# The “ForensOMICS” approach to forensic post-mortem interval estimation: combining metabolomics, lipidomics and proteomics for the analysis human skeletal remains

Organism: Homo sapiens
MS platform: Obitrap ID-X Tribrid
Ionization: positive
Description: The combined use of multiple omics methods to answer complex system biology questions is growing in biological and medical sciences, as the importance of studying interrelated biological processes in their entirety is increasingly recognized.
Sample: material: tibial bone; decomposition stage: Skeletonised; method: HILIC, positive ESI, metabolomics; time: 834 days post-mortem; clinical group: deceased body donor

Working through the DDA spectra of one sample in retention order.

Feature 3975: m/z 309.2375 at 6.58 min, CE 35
**TALL (> 30 %)** 160.1326 [C8H18NO2+]
**MEDIUM (5–30 %)** 84.0803 [C5H10N+], 102.0908 [C5H12NO+], 142.1220 [C8H16NO+]
**SHORT (≤ 5 %)** 59.0488
Result: Ion C14H33N2O5+, likely [M+H]+ of C14H32N2O5; structure open.
Possible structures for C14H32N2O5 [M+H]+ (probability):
0.12 CC(O)CN(CC[N+]([O-])(CC(C)O)CC(C)O)CC(C)O (in silico)
0.06 CC(O)CN(CCN(CC(C)O)CC(O)CO)CC(C)O (in silico)
0.82 not listed

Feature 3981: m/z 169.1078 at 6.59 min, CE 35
**TALL (> 30 %)** 110.0707 [C5H8N3+ (loss of C2H5NO)]
**MEDIUM (5–30 %)** 68.0491 [C4H6N+], 169.1077 [C7H13N4O+ precursor]
**SHORT (≤ 5 %)** 70.0646 [C4H8N+ (loss of C3H5N3O)], 128.0811, 151.0972, 156.0762
Result: The ion is C7H13N4O+.

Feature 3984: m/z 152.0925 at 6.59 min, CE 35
**TALL (> 30 %)** 152.0924 [C6H10N5+ precursor]
**MEDIUM (5–30 %)** 85.0755 [C4H9N2+ (loss of C2HN3)], 110.0707 [C5H8N3+ (loss of CH2N2)]
**SHORT (≤ 5 %)** 68.0240, 68.0490 [C4H6N+ (loss of C2H4N4)], 77.9959, 78.0280, 85.0508, 106.0645, 134.0594
Result: Ion C6H10N5+, likely [M+H]+ of C6H9N5; structure open.
Possible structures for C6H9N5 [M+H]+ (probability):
0.07 6-cyclopropyl-1,3,5-triazine-2,4-diamine, Nc1nc(N)nc(C2CC2)n1
0.06 6-prop-1-en-2-yl-1,3,5-triazine-2,4-diamine, C=C(C)c1nc(N)nc(N)n1
0.03 N=c1nc(N)nc2n1CCC2 (in silico)
0.84 not listed

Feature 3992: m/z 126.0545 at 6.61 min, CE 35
**TALL (> 30 %)** 126.0543 [C6H8NO2+ precursor]
**MEDIUM (5–30 %)** 53.0382 [C4H5+ (loss of C2H3NO2)], 56.0491 [C3H6N+ (loss of C3H2O2)], 71.0124 [C3H3O2+ (loss of C3H5N)], 81.0330 [C5H5O+ (loss of CH3NO)]
**SHORT (≤ 5 %)** 54.0335 [C3H4N+ (loss of C3H4O2)], 55.0539 [C4H7+ (loss of C2HNO2)], 56.9645, 57.0331 [C3H5O+ (loss of C3H3NO)], 68.9968 [C3HO2+ (loss of C3H7N)], 70.0647 [C4H8N+ (loss of C2O2)], 80.0489 [C5H6N+ (loss of CH2O2)], 84.9592, 98.0596 [C5H8NO+ (loss of CO)], 108.0437 [C6H6NO+ (loss of H2O)], 109.0281 [C6H5O2+ (loss of NH3)]
Result: The ion is C6H8NO2+. May be an in-source fragment.

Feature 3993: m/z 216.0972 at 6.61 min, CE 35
**TALL (> 30 %)** 114.0544 [C5H8NO2+], 142.0492 [C6H8NO3+ (loss of C2H6N2O)]
**MEDIUM (5–30 %)** 58.0648 [C3H8N+], 68.0491 [C4H6N+], 86.0596 [C4H8NO+], 171.0756 [C7H11N2O3+ (loss of CH3NO)], 199.0706 [C8H11N2O4+ (loss of NH3)]
**SHORT (≤ 5 %)** 198.0867 [C8H12N3O3+ (loss of H2O)]
Result: Ion C8H14N3O4+, likely [M+H]+ of C8H13N3O4; structure open. Class: Carboxylic acids and derivatives.
Possible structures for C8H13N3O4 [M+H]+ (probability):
0.12 NC(=O)CNC(=O)C1CC(O)CN1C=O (in silico)
0.04 NC(=O)CNC(=O)CN1CC(O)CC1=O
0.84 not listed

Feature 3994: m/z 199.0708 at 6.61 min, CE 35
**TALL (> 30 %)** 74.0960, 114.0544 [C5H8NO2+ (loss of C3H3NO2)], 142.0492 [C6H8NO3+ (loss of C2H3NO)]
**MEDIUM (5–30 %)** 55.0539 [C4H7+], 58.0648 [C3H8N+], 68.0491 [C4H6N+], 72.0440 [C3H6NO+], 83.0851 [C6H11+], 86.0596 [C4H8NO+], 100.0501, 100.0751 [C5H10NO+ (loss of C3HNO3)]
Result: The ion is C8H11N2O4+.

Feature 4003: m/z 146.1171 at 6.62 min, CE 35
**TALL (> 30 %)** 60.0804 [C3H10N+ (loss of C4H6O2)], 87.0436 [C4H7O2+ (loss of C3H9N)], 146.1170 [C7H16NO2+ precursor]
**SHORT (≤ 5 %)** 86.0596 [C4H8NO+ (loss of C3H8O)]
Result: The ion is C7H16NO2+.

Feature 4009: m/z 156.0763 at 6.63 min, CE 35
**TALL (> 30 %)** 86.0596 [C4H8NO+ (loss of C2H2N2O)]
**MEDIUM (5–30 %)** 58.0648 [C3H8N+ (loss of C3H2N2O2)], 68.0491 [C4H6N+ (loss of C2H4N2O2)], 156.0761 [C6H10N3O2+ precursor]
**SHORT (≤ 5 %)** 128.0814 [C5H10N3O+ (loss of CO)]
Result: Ion C6H10N3O2+, likely [M+H]+ of C6H9N3O2; structure open.

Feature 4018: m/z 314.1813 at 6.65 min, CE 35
**TALL (> 30 %)** 70.0647 [C4H8N+], 98.0595 [C5H8NO+], 314.1812 [C13H24N5O4+ precursor]
**MEDIUM (5–30 %)** 95.0598 [C5H7N2+], 126.0543 [C6H8NO2+], 130.0856 [C6H12NO2+], 172.1073 [C7H14N3O2+], 222.1230 [C11H16N3O2+ (loss of C2H8N2O2)], 280.1284, 297.1547 [C13H21N4O4+ (loss of NH3)]
**SHORT (≤ 5 %)** 68.9936, 77.8700, 93.9317, 223.1071 [C11H15N2O3+ (loss of C2H9N3O)], 255.1332 [C12H19N2O4+ (loss of CH5N3)], 272.1596 [C12H22N3O4+ (loss of CH2N2)], 279.1438 [C13H19N4O3+ (loss of H2O + NH3)], 296.1715
Result: Ion C13H24N5O4+, likely [M+H]+ of C13H23N5O4; structure open. Class: Carboxylic acids and derivatives.
Possible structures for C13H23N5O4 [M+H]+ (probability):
0.15 COC(=O)C(CCCN=C(N)N)NC(=O)C1CCCN1C=O (in silico)
0.85 not listed

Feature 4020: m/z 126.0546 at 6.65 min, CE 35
**TALL (> 30 %)** 126.0544 [C6H8NO2+ precursor]
**MEDIUM (5–30 %)** 53.0383 [C4H5+ (loss of C2H3NO2)], 54.0335 [C3H4N+ (loss of C3H4O2)], 56.0492 [C3H6N+ (loss of C3H2O2)], 71.0124 [C3H3O2+ (loss of C3H5N)], 80.0490 [C5H6N+ (loss of CH2O2)], 81.0331 [C5H5O+ (loss of CH3NO)]
**SHORT (≤ 5 %)** 53.0398, 55.0540 [C4H7+ (loss of C2HNO2)], 56.9644, 57.0333 [C3H5O+ (loss of C3H3NO)], 68.9967 [C3HO2+ (loss of C3H7N)], 70.0648 [C4H8N+ (loss of C2O2)], 84.9593, 96.8820, 98.0594 [C5H8NO+ (loss of CO)], 108.0440 [C6H6NO+ (loss of H2O)], 109.0279 [C6H5O2+ (loss of NH3)]
Result: The ion is C6H8NO2+. May be an in-source fragment.

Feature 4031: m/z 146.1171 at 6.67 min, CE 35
**TALL (> 30 %)** 60.0804 [C3H10N+ (loss of C4H6O2)], 87.0436 [C4H7O2+ (loss of C3H9N)], 146.1169 [C7H16NO2+ precursor]
**MEDIUM (5–30 %)** 86.0596 [C4H8NO+ (loss of C3H8O)]
**SHORT (≤ 5 %)** 58.0649, 62.9287
Result: The ion is C7H16NO2+.

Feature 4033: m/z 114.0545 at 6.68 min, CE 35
**TALL (> 30 %)** 68.0491 [C4H6N+ (loss of CH2O2)]
**MEDIUM (5–30 %)** 50.0237, 52.9416, 57.9265, 58.0649 [C3H8N+ (loss of C2O2)], 58.9283, 77.8924, 86.0596 [C4H8NO+ (loss of CO)], 86.0708, 108.9306
Result: The ion is C5H8NO2+.
Possible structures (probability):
0.08 4-amino-2-methyl-2H-furan-5-one, CC1C=C(N)C(=O)O1 as [M+H]+
0.07 4-hydroxyproline, O=C(O)C1CC(O)CN1 as [M+H-H2O]+
0.06 2,5-Dihydro-1H-pyrrole-2-carboxylic acid, O=C(O)C1C=CCN1 as [M+H]+
0.79 not listed

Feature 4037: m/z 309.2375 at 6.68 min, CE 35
**TALL (> 30 %)** 160.1325 [C8H18NO2+]
**MEDIUM (5–30 %)** 59.0488 [C3H7O+], 84.0803 [C5H10N+], 102.0908 [C5H12NO+], 142.1220 [C8H16NO+]
Result: Ion C14H33N2O5+, likely [M+H]+ of C14H32N2O5; structure open. Class: Organonitrogen compounds.
Possible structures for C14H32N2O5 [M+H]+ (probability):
0.12 CC(O)CN(CC[N+]([O-])(CC(C)O)CC(C)O)CC(C)O (in silico)
0.06 CC(O)CN(CCN(CC(C)O)CC(O)CO)CC(C)O (in silico)
0.82 not listed

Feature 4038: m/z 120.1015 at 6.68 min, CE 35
**TALL (> 30 %)** 102.0908 [C5H12NO+ (loss of H2O)], 120.1013 [C5H14NO2+ precursor]
**MEDIUM (5–30 %)** 58.0648 [C3H8N+ (loss of C2H6O2)], 59.0726
**SHORT (≤ 5 %)** 60.0805 [C3H10N+ (loss of C2H4O2)], 103.0537
Result: The ion is C5H14NO2+.
Possible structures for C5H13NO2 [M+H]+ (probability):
0.47 1-hydroxy-2-(trimethylazaniumyl)ethanolate, C[N+](C)(C)CC([O-])O
0.53 not listed

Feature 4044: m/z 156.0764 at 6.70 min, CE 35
**TALL (> 30 %)** 86.0596 [C4H8NO+ (loss of C2H2N2O)]
**MEDIUM (5–30 %)** 58.0649 [C3H8N+ (loss of C3H2N2O2)], 68.0491 [C4H6N+ (loss of C2H4N2O2)], 111.0912, 128.0815 [C5H10N3O+ (loss of CO)], 156.0762 [C6H10N3O2+ precursor]
**SHORT (≤ 5 %)** 76.8924, 83.0600, 89.9741, 122.8917, 135.8475
Result: Ion C6H10N3O2+, likely [M+H]+ of C6H9N3O2; structure open.

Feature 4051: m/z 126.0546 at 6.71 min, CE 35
**TALL (> 30 %)** 126.0544 [C6H8NO2+ precursor]
**MEDIUM (5–30 %)** 53.0383 [C4H5+ (loss of C2H3NO2)], 56.0492 [C3H6N+ (loss of C3H2O2)], 71.0124 [C3H3O2+ (loss of C3H5N)], 80.0491 [C5H6N+ (loss of CH2O2)], 81.0331 [C5H5O+ (loss of CH3NO)], 84.9592
**SHORT (≤ 5 %)** 54.0334 [C3H4N+ (loss of C3H4O2)], 55.0539 [C4H7+ (loss of C2HNO2)], 56.9645, 57.0332 [C3H5O+ (loss of C3H3NO)], 68.9968 [C3HO2+ (loss of C3H7N)], 70.0647 [C4H8N+ (loss of C2O2)], 93.9184, 98.0596 [C5H8NO+ (loss of CO)], 102.9701, 108.0438 [C6H6NO+ (loss of H2O)], 109.0280 [C6H5O2+ (loss of NH3)]
Result: The ion is C6H8NO2+. May be an in-source fragment.

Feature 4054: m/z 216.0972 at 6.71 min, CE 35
**TALL (> 30 %)** 114.0544 [C5H8NO2+], 142.0492 [C6H8NO3+ (loss of C2H6N2O)]
**MEDIUM (5–30 %)** 68.0491 [C4H6N+], 86.0596 [C4H8NO+], 171.0757 [C7H11N2O3+ (loss of CH3NO)], 199.0706 [C8H11N2O4+ (loss of NH3)]
**SHORT (≤ 5 %)** 58.0648, 198.0866 [C8H12N3O3+ (loss of H2O)]
Result: Ion C8H14N3O4+, likely [M+H]+ of C8H13N3O4; structure open.
Possible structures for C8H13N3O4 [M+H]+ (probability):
0.12 NC(=O)CNC(=O)C1CC(O)CN1C=O (in silico)
0.04 NC(=O)CNC(=O)CN1CC(O)CC1=O
0.84 not listed

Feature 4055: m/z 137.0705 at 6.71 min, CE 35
**TALL (> 30 %)** 137.0703 [C7H9N2O+ precursor]
**MEDIUM (5–30 %)** 81.0443 [C4H5N2+ (loss of C3H4O)], 109.0391 [C5H5N2O+ (loss of C2H4)], 109.0755 [C6H9N2+ (loss of CO)], 119.0598 [C7H7N2+ (loss of H2O)]
**SHORT (≤ 5 %)** 54.0335 [C3H4N+ (loss of C4H5NO)], 65.0382 [C5H5+ (loss of C2H4N2O)], 69.0443 [C3H5N2+ (loss of C4H4O)], 80.0491 [C5H6N+ (loss of C2H3NO)], 82.0648 [C5H8N+ (loss of C2HNO)], 92.0490 [C6H6N+ (loss of CH3NO)], 94.0647 [C6H8N+ (loss of HNCO)], 96.0437 [C5H6NO+ (loss of C2H3N)], 108.0439 [C6H6NO+ (loss of CH3N)], 110.0595 [C6H8NO+ (loss of HCN)], 127.0498, 133.8710
Result: The ion is C7H9N2O+.

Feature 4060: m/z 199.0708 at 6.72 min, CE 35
**TALL (> 30 %)** 74.0960, 114.0544 [C5H8NO2+ (loss of C3H3NO2)]
**MEDIUM (5–30 %)** 68.0491 [C4H6N+], 70.0647 [C4H8N+], 86.0596 [C4H8NO+], 100.0752 [C5H10NO+ (loss of C3HNO3)], 142.0493 [C6H8NO3+ (loss of C2H3NO)]
**SHORT (≤ 5 %)** 55.0540 [C4H7+], 58.0648 [C3H8N+], 72.0441, 171.0762
Result: The ion is C8H11N2O4+.

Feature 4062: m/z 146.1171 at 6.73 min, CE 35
**TALL (> 30 %)** 60.0804 [C3H10N+ (loss of C4H6O2)], 86.0596 [C4H8NO+ (loss of C3H8O)], 87.0436 [C4H7O2+ (loss of C3H9N)], 87.0629, 146.1169 [C7H16NO2+ precursor]
**MEDIUM (5–30 %)** 62.9287, 66.0424, 93.9496, 101.1262, 112.9431, 139.9215
Result: The ion is C7H16NO2+.

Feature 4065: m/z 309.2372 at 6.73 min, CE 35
**TALL (> 30 %)** 160.1326 [C8H18NO2+]
**MEDIUM (5–30 %)** 84.0803 [C5H10N+], 102.0909 [C5H12NO+], 142.1220 [C8H16NO+]
**SHORT (≤ 5 %)** 59.0488 [C3H7O+]
Result: Ion C14H33N2O5+, likely [M+H]+ of C14H32N2O5; structure open. Class: Organonitrogen compounds.
Possible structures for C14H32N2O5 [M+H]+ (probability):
0.12 CC(O)CN(CC[N+]([O-])(CC(C)O)CC(C)O)CC(C)O (in silico)
0.06 CC(O)CN(CCN(CC(C)O)CC(O)CO)CC(C)O (in silico)
0.82 not listed

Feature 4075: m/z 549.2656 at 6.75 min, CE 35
**TALL (> 30 %)** 136.0751 [C8H10NO+]
**MEDIUM (5–30 %)** 89.0592 [C4H9O2+], 133.0853 [C6H13O3+], 197.1277 [C10H17N2O2+], 205.0963 [C11H13N2O2+], 223.1069 [C11H15N2O3+], 225.1226 [C11H17N2O3+], 238.1178 [C11H16N3O3+], 251.1018, 312.1546 [C14H22N3O5+], 429.2126, 447.2228, 457.2078, 475.2178, 532.2386 [C25H34N5O8+ (loss of NH3)]
**SHORT (≤ 5 %)** 177.1113, 221.0908 [C11H13N2O3+], 504.2438
Result: Ion C25H37N6O8+, likely [M+H]+ of C25H36N6O8; structure open.

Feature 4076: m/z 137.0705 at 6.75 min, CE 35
**TALL (> 30 %)** 97.0755
**MEDIUM (5–30 %)** 56.0491 [C3H6N+ (loss of C4H3NO)], 70.0647 [C4H8N+ (loss of C3HNO)], 80.0490 [C5H6N+ (loss of C2H3NO)], 121.0390 [C6H5N2O+ (loss of CH4)]
**SHORT (≤ 5 %)** 68.0492, 93.0441 [C5H5N2+ (loss of C2H4O)], 124.0989
Result: The ion is C7H9N2O+.

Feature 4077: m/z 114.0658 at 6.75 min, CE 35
**TALL (> 30 %)** 60.0553, 114.0656 [C4H8N3O+ precursor]
**MEDIUM (5–30 %)** 55.0175 [C3H3O+ (loss of CH5N3)], 72.0440 [C3H6NO+ (loss of CH2N2)]
**SHORT (≤ 5 %)** 61.0393
Result: Ion C4H8N3O+, likely [M+H]+ of C4H7N3O; structure open.
Possible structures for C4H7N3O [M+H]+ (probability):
0.25 N-(diaminomethylidene)prop-2-enamide, C=CC(=O)N=C(N)N
0.75 not listed

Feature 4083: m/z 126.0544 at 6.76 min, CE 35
**TALL (> 30 %)** 126.0544 [C6H8NO2+ precursor]
**MEDIUM (5–30 %)** 53.0383 [C4H5+ (loss of C2H3NO2)], 56.0491 [C3H6N+ (loss of C3H2O2)], 71.0124 [C3H3O2+ (loss of C3H5N)], 81.0331 [C5H5O+ (loss of CH3NO)], 84.9592
**SHORT (≤ 5 %)** 53.0396, 54.0336 [C3H4N+ (loss of C3H4O2)], 55.0175 [C3H3O+ (loss of C3H5NO)], 56.9645, 57.0332 [C3H5O+ (loss of C3H3NO)], 70.0648 [C4H8N+ (loss of C2O2)], 72.0264, 80.0490 [C5H6N+ (loss of CH2O2)], 95.0238, 98.0597 [C5H8NO+ (loss of CO)], 108.0439 [C6H6NO+ (loss of H2O)], 109.0278 [C6H5O2+ (loss of NH3)]
Result: The ion is C6H8NO2+. May be an in-source fragment.

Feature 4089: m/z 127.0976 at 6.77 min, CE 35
**TALL (> 30 %)** 85.0756 [C4H9N2+ (loss of CH2N2)], 127.0973 [C5H11N4+ precursor]
**MEDIUM (5–30 %)** 68.0491 [C4H6N+ (loss of CH5N3)], 110.0707 [C5H8N3+ (loss of NH3)]
Result: Ion C5H11N4+, likely [M+H]+ of C5H10N4; structure open.
Possible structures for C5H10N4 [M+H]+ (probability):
0.31 2-(3-cyanopropyl)guanidine, N#CCCCN=C(N)N
0.04 5,6-dihydro-1H-pyridazine-2-carboximidamide, N=C(N)N1C=CCCN1
0.65 not listed

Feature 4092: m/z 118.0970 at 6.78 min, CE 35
**TALL (> 30 %)** 58.0648 [C3H8N+ (loss of CH4N2O)]
**MEDIUM (5–30 %)** 59.0726, 72.0804, 76.0753 [C3H10NO+ (loss of CH2N2)], 118.0969 [C4H12N3O+ precursor]
**SHORT (≤ 5 %)** 59.0488 [C3H7O+ (loss of CH5N3)], 73.0838, 83.0601, 86.0960, 100.0865
Result: Ion C4H12N3O+, likely [M+H]+ of C4H11N3O; structure open.
Possible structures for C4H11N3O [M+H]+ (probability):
0.26 2-(3-hydroxypropyl)guanidine, N=C(N)NCCCO
0.74 not listed

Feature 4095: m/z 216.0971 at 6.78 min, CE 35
**TALL (> 30 %)** 68.0491 [C4H6N+], 114.0544 [C5H8NO2+], 142.0492 [C6H8NO3+ (loss of C2H6N2O)]
**MEDIUM (5–30 %)** 86.0596 [C4H8NO+], 86.0960 [C5H12N+], 93.9166, 152.8260, 171.0758 [C7H11N2O3+ (loss of CH3NO)], 199.0709 [C8H11N2O4+ (loss of NH3)]
Result: Ion C8H14N3O4+, likely [M+H]+ of C8H13N3O4; structure open.
Possible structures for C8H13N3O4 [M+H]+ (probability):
0.12 NC(=O)CNC(=O)C1CC(O)CN1C=O (in silico)
0.04 NC(=O)CNC(=O)CN1CC(O)CC1=O
0.84 not listed

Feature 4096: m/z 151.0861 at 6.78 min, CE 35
**TALL (> 30 %)** 151.0859 [C8H11N2O+ precursor]
**MEDIUM (5–30 %)** 68.0491 [C4H6N+ (loss of C4H5NO)], 95.0599 [C5H7N2+ (loss of C3H4O)], 123.0548 [C6H7N2O+ (loss of C2H4)], 123.0911 [C7H11N2+ (loss of CO)]
**SHORT (≤ 5 %)** 56.0491 [C3H6N+ (loss of C5H5NO)], 61.0874, 65.0384 [C5H5+ (loss of C3H6N2O)], 67.0846, 73.9114, 83.0600 [C4H7N2+ (loss of C4H4O)], 94.0250, 110.0601 [C6H8NO+ (loss of C2H3N)], 118.0521 [C7H6N2+•], 133.0753 [C8H9N2+ (loss of H2O)]
Result: Ion C8H11N2O+, likely [M+H]+ of C8H10N2O; structure open.
Possible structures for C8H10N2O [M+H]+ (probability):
0.13 7,8-Dihydro-3-methylpyrrolo[1,2-a]pyrimidin-2(6H)-one, Cc1cn2c(nc1=O)CCC2
0.87 not listed
